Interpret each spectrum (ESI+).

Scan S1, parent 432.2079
peak 86.0966 I=76 <C5H12N+>,
peak 118.0863 I=44 <C5H12NO2+>,
peak 130.0499 I=41 <C5H8NO3+>,
peak 143.1177 I=48 <C7H15N2O+>,
peak 145.0611 I=24 <C5H9N2O3+>,
peak 147.0764 I=75 <C5H11N2O3+>,
peak 159.0768 I=46 <C6H11N2O3+>,
peak 173.0558 I=44 <C6H9N2O4+>,
peak 175.1079 I=54 <C7H15N2O3+>,
peak 187.0713 I=100 <C7H11N2O4+>,
peak 244.0931 I=24 <C9H14N3O5+>,
peak 246.1446 I=48 <C10H20N3O4+>,
peak 258.1078 I=33 <C10H16N3O5+>,
peak 262.1045 I=42 <C9H16N3O6+>
ID: Likely formula C17H29N5O8 ([M+H]+, ion C17H30N5O8+). Eluted at 0.8 min.

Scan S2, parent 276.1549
peak 86.0966 I=100 <C5H12N+>,
peak 117.0659 I=43 <C4H9N2O2+>,
peak 132.1020 I=87 <C6H14NO2+>,
peak 143.1180 I=41 <C7H15N2O+>,
peak 145.0609 I=53 <C5H9N2O3+>,
peak 171.1132 I=5 <C8H15N2O2+>,
peak 189.1235 I=57 <C8H17N2O3+ (C3H5NO2 lost)>,
peak 259.1438 I=7,
peak 276.1559 I=7 <C11H22N3O5+ (precursor)>
ID: Likely formula C11H21N3O5 ([M+H]+, ion C11H22N3O5+). Likely class: Carboxylic acids and derivatives. Eluted at 0.9 min.
Structure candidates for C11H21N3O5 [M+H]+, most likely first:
- Ser-Gly-Leu, CC(C)CC(NC(=O)CNC(=O)C(N)CO)C(=O)O: 0.28
- Ser-Gly-Ile, CCC(C)C(NC(=O)CNC(=O)C(N)CO)C(=O)O: 0.09
- other: 0.63

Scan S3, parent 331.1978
peak 86.0967 I=82 <C5H12N+>,
peak 129.1024 I=85 <C6H13N2O+>,
peak 143.1178 I=7 <C7H15N2O+>,
peak 157.0977 I=38 <C7H13N2O2+>,
peak 175.1080 I=100 <C7H15N2O3+>,
peak 203.1387 I=7 <C9H19N2O3+>,
peak 211.1444 I=12 <C11H19N2O2+>,
peak 233.0874 I=7 <C7H13N4O5+ (C7H14 lost)>,
peak 242.1499 I=9 <C11H20N3O3+ (C3H7NO2 lost)>,
peak 256.1656 I=7 <C12H22N3O3+ (C2H5NO2 lost)>
ID: Likely formula C14H26N4O5 ([M+H]+, ion C14H27N4O5+). Eluted at 0.9 min.

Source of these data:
MS platform: Q Exactive
Preparation in this study: Agar sections of colonies extracted; UHPLC C18 (Kinetex 50x2 mm) with water/acetonitrile formic acid gradient; Q Exactive positive mode DDA MS/MS.
Sample: medium: King's B agar; run type: medium control
Study: PCL1606-amyloliquefaciens defin
Tags: bacterial interactions
